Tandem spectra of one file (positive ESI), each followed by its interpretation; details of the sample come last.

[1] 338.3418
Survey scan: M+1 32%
71.085 | 16 C5H11+; 96.987 | 14; 97.101 | 18 C7H13+; 128.107 | 15 C7H14NO+; 149.132 | 17 C11H17+; 170.899 | 14; 198.185 | 14 C12H24NO+; 303.304 | 82 C22H39+ (loss of H2O + NH3); 321.315 | 130 C22H41O+ (loss of NH3); 338.342 | 999 C22H44NO+ (precursor)
Result: Likely formula C22H43NO ([M+H]+, ion C22H44NO+). Estimated probability 0.86. tR 17.6 min. Energy setting: 23.

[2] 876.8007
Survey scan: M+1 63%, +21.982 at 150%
132.036 | 54; 139.989 | 52; 345.671 | 50; 508.132 | 58; 575.504 | 128 C37H67O4+; 577.518 | 999 C37H69O4+; 579.531 | 95; 603.534 | 618 C39H71O4+; 667.616 | 49
Result: Lipid: TG 52:2 (C55H102O6, [M+NH4]+). Only the total of carbons and double bonds is known. tR 17.6 min. Energy setting: 23.

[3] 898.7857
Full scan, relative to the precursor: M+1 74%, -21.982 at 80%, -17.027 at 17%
539.809 | 45; 599.502 | 654 C39H67O4+; 600.506 | 114; 601.518 | 999 C39H69O4+; 603.535 | 130 C39H71O4+; 807.865 | 55; 860.824 | 50; 881.761 | 56 C57H101O6+ (loss of NH3)
Result: Level 3: TG 54:5 | C57H100O6 | [M+NH4]+. tR 17.6 min. Energy setting: 23.

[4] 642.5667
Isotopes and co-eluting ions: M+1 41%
85.064 | 194 C5H9O+; 102.128 | 868; 109.912 | 186; 135.080 | 234 C9H11O+; 191.107 | 476 C12H15O2+; 221.853 | 180; 397.332 | 323; 425.362 | 607 C26H49O4+; 453.394 | 999 C28H53O4+; 481.424 | 871 C30H57O4+
Result: Composition C38H76NO6+; not identified further. Estimated probability 1.00. tR 17.6 min. Energy setting: 23.

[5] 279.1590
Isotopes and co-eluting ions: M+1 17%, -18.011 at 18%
51.894 | 119; 65.096 | 115; 109.841 | 108; 140.999 | 98; 149.023 | 999 C8H5O3+; 167.034 | 201 C8H7O4+; 204.984 | 105
Result: Likely formula C16H22O4 ([M+H]+, ion C16H23O4+). Class: Benzene and substituted derivatives. Estimated probability 0.95. tR 17.6 min. Energy setting: 23.
Candidates for C16H22O4 [M+H]+, with the chance of each: Diisobutyl phthalate, CC(C)COC(=O)c1ccccc1C(=O)OCC(C)C: 18%; Octyl hydrogen phthalate, CCCCCCCCOC(=O)c1ccccc1C(=O)O: 5%; Dibutyl phthalate, CCCCOC(=O)c1ccccc1C(=O)OCCCC: 4%; not listed: 73%

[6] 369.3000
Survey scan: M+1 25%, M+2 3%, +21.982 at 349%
57.070 | 132 C4H9+; 81.070 | 81 C6H9+; 99.080 | 34 C6H11O+; 109.101 | 34 C8H13+; 127.112 | 256 C8H15O+; 145.122 | 8; 155.143 | 16 C10H19O+; 225.185 | 15 C14H25O2+; 327.078 | 11; 369.300 | 999 C22H41O4+ (precursor)
Result: Composition C22H41O4+; not identified further. Class: Fatty Acyls. Estimated probability 1.00. tR 17.6 min. Energy setting: 23.

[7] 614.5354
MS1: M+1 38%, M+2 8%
202.066 | 240; 357.066 | 195; 369.301 | 205 C22H41O4+; 394.084 | 153; 397.331 | 612 C24H45O4+; 415.254 | 240; 425.362 | 999 C26H49O4+; 453.394 | 820 C28H53O4+; 544.564 | 150; 586.559 | 152
Result: Likely formula C36H68O6 ([M+NH4]+, ion C36H72NO6+). Class: Glycerolipids. Estimated probability 0.96. tR 17.6 min. Energy setting: 23.

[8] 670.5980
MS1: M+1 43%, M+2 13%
102.128 | 999; 187.076 | 116 C12H11O2+; 228.758 | 99; 370.965 | 101; 397.330 | 177 C24H45O4+; 405.179 | 102; 425.362 | 187 C26H49O4+; 453.394 | 197 C28H53O4+; 481.425 | 437 C30H57O4+; 509.456 | 406 C32H61O4+
Result: Composition C40H80NO6+; not identified further. Class: Glycerolipids. Estimated probability 0.99. tR 17.7 min. Energy setting: 23.

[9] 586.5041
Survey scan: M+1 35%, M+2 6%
89.060 | 327; 133.086 | 294; 177.112 | 166; 215.945 | 131; 276.223 | 142; 337.293 | 134; 369.301 | 174; 397.331 | 999 C24H45O4+; 425.362 | 880 C26H49O4+; 569.424 | 236
Result: Ion formula probably C34H68NO6+. tR 17.7 min. Energy setting: 23.

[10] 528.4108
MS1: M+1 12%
68.036 | 290; 80.064 | 280; 89.060 | 999 C4H9O2+; 133.086 | 964 C6H13O3+; 177.112 | 739 C8H17O4+; 195.248 | 273; 266.175 | 780 C15H24NO3+; 309.949 | 300; 371.227 | 465 C16H35O9+; 511.383 | 913 C26H55O9+ (loss of NH3)
Result: Composition C26H58NO9+; not identified further. Class: Organooxygen compounds. Estimated probability 0.98. tR 17.7 min. Energy setting: 23.

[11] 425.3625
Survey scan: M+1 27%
57.070 | 49 C4H9+; 71.085 | 31 C5H11+; 81.070 | 64 C6H9+; 95.085 | 48 C7H11+; 99.080 | 28 C6H11O+; 109.101 | 20 C8H13+; 127.112 | 37 C8H15O+; 155.143 | 94 C10H19O+; 183.174 | 33 C12H23O+; 425.362 | 999 C26H49O4+ (precursor)
Result: Composition C26H49O4+; not identified further. Possibly formed in the source. Estimated probability 1.00. tR 17.7 min. Energy setting: 23.

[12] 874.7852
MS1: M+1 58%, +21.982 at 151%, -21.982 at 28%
575.502 | 999 C37H67O4+; 576.508 | 136; 577.516 | 788; 601.518 | 897 C39H69O4+; 864.773 | 106
Result: Lipid: TG 52:3 (C55H100O6, [M+NH4]+). Sum composition; the individual chains are not resolved. tR 17.7 min. Energy setting: 23.

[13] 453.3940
57.070 | 60 C4H9+; 71.085 | 32 C5H11+; 81.070 | 73 C6H9+; 85.101 | 37 C6H13+; 89.059 | 41; 95.085 | 45 C7H11+; 127.112 | 56 C8H15O+; 155.143 | 79 C10H19O+; 183.174 | 37 C12H23O+; 453.394 | 999 C28H53O4+ (precursor)
Result: Composition C28H53O4+; not identified further. Possibly formed in the source. Estimated probability 0.94. tR 17.8 min. Energy setting: 23.

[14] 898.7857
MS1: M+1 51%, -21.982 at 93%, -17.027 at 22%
110.889 | 49; 226.211 | 50; 327.991 | 46; 476.078 | 46; 565.400 | 63; 599.503 | 685 C39H67O4+; 600.507 | 137; 601.517 | 999 C39H69O4+; 603.535 | 139 C39H71O4+; 643.380 | 53
Result: [M+NH4]+ of TG 54:5, C57H100O6 (rule-based lipid annotation). tR 17.8 min. Energy setting: 23.

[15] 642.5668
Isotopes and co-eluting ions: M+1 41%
102.128 | 999; 191.107 | 470 C12H15O2+; 358.362 | 182; 397.332 | 275; 425.363 | 798 C26H49O4+; 453.392 | 918; 481.425 | 765 C30H57O4+; 551.688 | 183; 613.653 | 224; 633.320 | 193
Result: Composition C38H76NO6+; not identified further. Estimated probability 1.00. tR 17.8 min. Energy setting: 23.

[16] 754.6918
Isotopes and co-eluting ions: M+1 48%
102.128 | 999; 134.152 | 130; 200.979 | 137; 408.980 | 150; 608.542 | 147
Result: Composition C46H92NO6+; not identified further. Estimated probability 0.93. tR 17.8 min. Energy setting: 23.

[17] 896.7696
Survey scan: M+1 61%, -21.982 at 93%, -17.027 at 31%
209.230 | 43; 263.238 | 51 C18H31O+; 291.076 | 44; 513.916 | 45; 597.486 | 69 C39H65O4+; 599.503 | 999 C39H67O4+; 601.519 | 130 C39H69O4+; 666.083 | 50; 879.741 | 68 C57H99O6+ (loss of NH3)
Result: triacylglycerol; TG 54:6; C57H98O6; [M+NH4]+. tR 17.8 min. Energy setting: 23.

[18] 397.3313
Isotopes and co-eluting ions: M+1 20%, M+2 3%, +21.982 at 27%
57.070 | 64 C4H9+; 71.086 | 16 C5H11+; 81.070 | 89 C6H9+; 95.085 | 28 C7H11+; 99.080 | 19 C6H11O+; 109.101 | 23 C8H13+; 127.112 | 118 C8H15O+; 137.132 | 13 C10H17+; 155.143 | 84 C10H19O+; 397.331 | 999 C24H45O4+ (precursor)
Result: Composition C24H45O4+; not identified further. Class: Fatty Acyls. Estimated probability 0.99. tR 17.8 min. Energy setting: 23.

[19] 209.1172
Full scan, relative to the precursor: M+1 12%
135.080 | 776 C9H11O+ (loss of C3H6O2); 149.023 | 30; 209.117 | 999 C12H17O3+ (precursor)
Result: Composition C12H17O3+; not identified further. Possibly formed in the source. Estimated probability 0.99. tR 17.8 min. Energy setting: 23.

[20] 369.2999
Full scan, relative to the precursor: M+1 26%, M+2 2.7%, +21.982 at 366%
57.070 | 114 C4H9+; 67.054 | 11 C5H7+; 71.086 | 14 C5H11+; 81.070 | 68 C6H9+; 99.080 | 40 C6H11O+; 109.101 | 38 C8H13+; 127.112 | 236 C8H15O+; 145.122 | 12 C8H17O2+; 327.078 | 15; 369.300 | 999 C22H41O4+ (precursor)
Result: Composition C22H41O4+; not identified further. Estimated probability 1.00. tR 17.8 min. Energy setting: 23.

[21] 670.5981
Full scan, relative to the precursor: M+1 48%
102.128 | 999; 369.300 | 105 C22H41O4+; 377.276 | 108; 397.333 | 118; 418.869 | 109; 425.363 | 291 C26H49O4+; 453.396 | 315; 481.426 | 327 C30H57O4+; 509.456 | 348 C32H61O4+; 612.693 | 112
Result: Composition C40H80NO6+; not identified further. Class: Glycerolipids. Estimated probability 0.99. tR 17.8 min. Energy setting: 23.

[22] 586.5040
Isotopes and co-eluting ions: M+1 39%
87.066 | 104; 89.060 | 308; 133.086 | 408; 177.112 | 190; 243.232 | 106 C15H31O2+; 369.300 | 153 C22H41O4+; 397.331 | 999 C24H45O4+; 402.146 | 119; 425.362 | 819 C26H49O4+; 569.425 | 142
Result: Ion formula probably C34H68NO6+. tR 17.9 min. Energy setting: 23.

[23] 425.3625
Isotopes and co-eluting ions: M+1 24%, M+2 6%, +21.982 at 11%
57.070 | 56 C4H9+; 71.085 | 32 C5H11+; 81.070 | 72 C6H9+; 85.101 | 25 C6H13+; 95.085 | 42 C7H11+; 99.080 | 32 C6H11O+; 127.112 | 57 C8H15O+; 155.143 | 128 C10H19O+; 183.174 | 39 C12H23O+; 425.362 | 999 C26H49O4+ (precursor)
Result: Composition C26H49O4+; not identified further. Possibly formed in the source. Estimated probability 1.00. tR 17.9 min. Energy setting: 23.

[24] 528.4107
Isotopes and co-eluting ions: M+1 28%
89.060 | 999 C4H9O2+; 111.980 | 270 C4O4+•; 133.086 | 939 C6H13O3+; 177.112 | 666 C8H17O4+; 202.066 | 490; 254.917 | 230; 266.175 | 569 C15H24NO3+; 273.243 | 271 C16H33O3+; 511.384 | 894 C26H55O9+ (loss of NH3); 528.408 | 304 C26H58NO9+ (precursor)
Result: Composition C26H58NO9+; not identified further. Estimated probability 0.99. tR 17.9 min. Energy setting: 23.

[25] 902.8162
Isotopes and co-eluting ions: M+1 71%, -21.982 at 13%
178.924 | 34; 336.758 | 35; 388.787 | 34; 534.962 | 35; 601.518 | 129 C39H69O4+; 602.524 | 87; 603.534 | 999 C39H71O4+; 604.538 | 100; 605.550 | 110 C39H73O4+; 652.510 | 38
Result: Lipid: TG 54:3 (C57H104O6, [M+NH4]+). Only the total of carbons and double bonds is known. tR 17.9 min. Energy setting: 23.

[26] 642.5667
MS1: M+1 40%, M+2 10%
90.968 | 205; 102.128 | 858; 135.081 | 381 C9H11O+; 191.106 | 458 C12H15O2+; 203.800 | 196; 397.332 | 372 C24H45O4+; 425.362 | 630 C26H49O4+; 453.393 | 999 C28H53O4+; 481.424 | 958 C30H57O4+; 590.892 | 202
Result: Composition C38H76NO6+; not identified further. Class: Glycerolipids. Estimated probability 1.00. tR 18.0 min. Energy setting: 23.

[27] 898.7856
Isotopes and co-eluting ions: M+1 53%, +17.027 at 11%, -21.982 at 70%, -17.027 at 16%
147.160 | 54; 498.084 | 56; 568.864 | 60; 599.502 | 770 C39H67O4+; 599.558 | 74; 600.506 | 62; 601.518 | 999 C39H69O4+; 602.522 | 54; 603.537 | 177; 881.758 | 57 C57H101O6+ (loss of NH3)
Result: Lipid: TG 54:5 (C57H100O6, [M+NH4]+). tR 18.0 min. Energy setting: 23.

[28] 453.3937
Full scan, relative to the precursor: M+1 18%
81.070 | 71 C6H9+; 85.101 | 28 C6H13+; 109.101 | 34 C8H13+; 137.972 | 26; 155.143 | 53 C10H19O+; 183.174 | 39 C12H23O+; 205.866 | 24; 398.887 | 27; 453.393 | 999 C28H53O4+ (precursor)
Result: Ion formula probably C28H53O4+. Estimated probability 0.88. tR 18.0 min. Energy setting: 23.

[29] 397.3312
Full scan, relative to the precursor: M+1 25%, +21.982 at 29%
57.070 | 69 C4H9+; 71.085 | 22 C5H11+; 81.070 | 85 C6H9+; 95.086 | 31 C7H11+; 99.081 | 28 C6H11O+; 109.101 | 17 C8H13+; 127.112 | 135 C8H15O+; 134.117 | 18; 155.143 | 96 C10H19O+; 397.331 | 999 C24H45O4+ (precursor)
Result: Composition C24H45O4+; not identified further. Class: Fatty Acyls. Possibly formed in the source. Estimated probability 0.99. tR 18.0 min. Energy setting: 23.

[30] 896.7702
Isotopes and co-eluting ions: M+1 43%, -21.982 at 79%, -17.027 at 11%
146.900 | 55; 263.237 | 58 C18H31O+; 302.900 | 45; 597.487 | 120 C39H65O4+; 599.503 | 999 C39H67O4+; 600.505 | 59; 601.520 | 118 C39H69O4+
Result: Lipid: TG 54:6 (C57H98O6, [M+NH4]+). tR 18.0 min. Energy setting: 23.

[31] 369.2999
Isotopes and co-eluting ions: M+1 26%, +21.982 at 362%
57.070 | 129 C4H9+; 81.070 | 77 C6H9+; 99.080 | 42 C6H11O+; 109.101 | 22 C8H13+; 127.112 | 245 C8H15O+; 145.122 | 13 C8H17O2+; 155.143 | 17 C10H19O+; 225.185 | 11 C14H25O2+; 327.077 | 11; 369.300 | 999 C22H41O4+ (precursor)
Result: Composition C22H41O4+; not identified further. Class: Fatty Acyls. Possibly formed in the source. Estimated probability 1.00. tR 18.0 min. Energy setting: 23.

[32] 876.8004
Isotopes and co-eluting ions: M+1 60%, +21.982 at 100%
118.833 | 58; 307.287 | 65; 512.846 | 58; 575.503 | 128 C37H67O4+; 577.518 | 999 C37H69O4+; 579.533 | 118; 603.534 | 653 C39H71O4+; 852.470 | 62
Result: triacylglycerol; TG 52:2; C55H102O6; [M+NH4]+. Only the total of carbons and double bonds is known. tR 18.0 min. Energy setting: 23.

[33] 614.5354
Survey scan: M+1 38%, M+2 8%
80.946 | 96; 89.060 | 123; 92.100 | 89; 99.960 | 95; 102.128 | 191; 357.068 | 200; 397.331 | 420 C24H45O4+; 415.254 | 224; 425.362 | 999 C26H49O4+; 453.393 | 568 C28H53O4+
Result: Likely formula C36H68O6 ([M+NH4]+, ion C36H72NO6+). Class: Glycerolipids. Estimated probability 0.96. tR 18.0 min. Energy setting: 23.

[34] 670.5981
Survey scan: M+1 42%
102.128 | 999; 202.066 | 258; 271.753 | 148; 360.054 | 146; 397.331 | 321 C24H45O4+; 425.363 | 185 C26H49O4+; 453.393 | 298 C28H53O4+; 481.425 | 554 C30H57O4+; 483.951 | 137; 509.456 | 549 C32H61O4+
Result: Composition C40H80NO6+; not identified further. Class: Glycerolipids. Estimated probability 0.99. tR 18.0 min. Energy setting: 23.

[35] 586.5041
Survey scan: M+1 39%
85.101 | 158 C6H13+; 89.060 | 239; 111.148 | 133; 133.086 | 339; 177.113 | 152; 287.258 | 155 C17H35O3+; 317.286 | 135; 397.330 | 999 C24H45O4+; 425.363 | 999 C26H49O4+; 569.425 | 382
Result: Ion formula probably C34H68NO6+. tR 18.0 min. Energy setting: 23.

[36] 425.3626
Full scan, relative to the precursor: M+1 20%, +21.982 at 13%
57.070 | 36 C4H9+; 81.070 | 91 C6H9+; 95.085 | 26 C7H11+; 99.080 | 28 C6H11O+; 109.101 | 17 C8H13+; 127.112 | 75 C8H15O+; 137.133 | 19 C10H17+; 155.143 | 104 C10H19O+; 183.174 | 43 C12H23O+; 425.362 | 999 C26H49O4+ (precursor)
Result: Composition C26H49O4+; not identified further. Possibly formed in the source. Estimated probability 1.00. tR 18.1 min. Energy setting: 23.

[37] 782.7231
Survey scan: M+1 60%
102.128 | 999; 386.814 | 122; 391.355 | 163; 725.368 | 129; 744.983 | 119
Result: Composition C48H96NO6+; not identified further. Estimated probability 0.96. tR 18.1 min. Energy setting: 23.

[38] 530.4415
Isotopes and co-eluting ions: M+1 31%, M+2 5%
98.127 | 332; 266.175 | 939 C15H24NO3+; 330.704 | 316; 369.301 | 999 C22H41O4+; 519.079 | 383
Result: Composition C30H60NO6+; not identified further. Estimated probability 0.94. tR 18.1 min. Energy setting: 23.

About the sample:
Source: Homo sapiens
MS platform: Thermo Orbitrap Exploris 240
Preparation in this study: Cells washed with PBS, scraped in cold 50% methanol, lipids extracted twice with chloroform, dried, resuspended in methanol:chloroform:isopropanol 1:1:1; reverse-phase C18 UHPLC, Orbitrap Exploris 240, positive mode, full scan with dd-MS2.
Time: 72 hours post infection
Treatment: HCMV infection (TB40/E-GFP)
Material: cultured fibroblast cells
Strain: HFF-hTERT fibroblasts
Data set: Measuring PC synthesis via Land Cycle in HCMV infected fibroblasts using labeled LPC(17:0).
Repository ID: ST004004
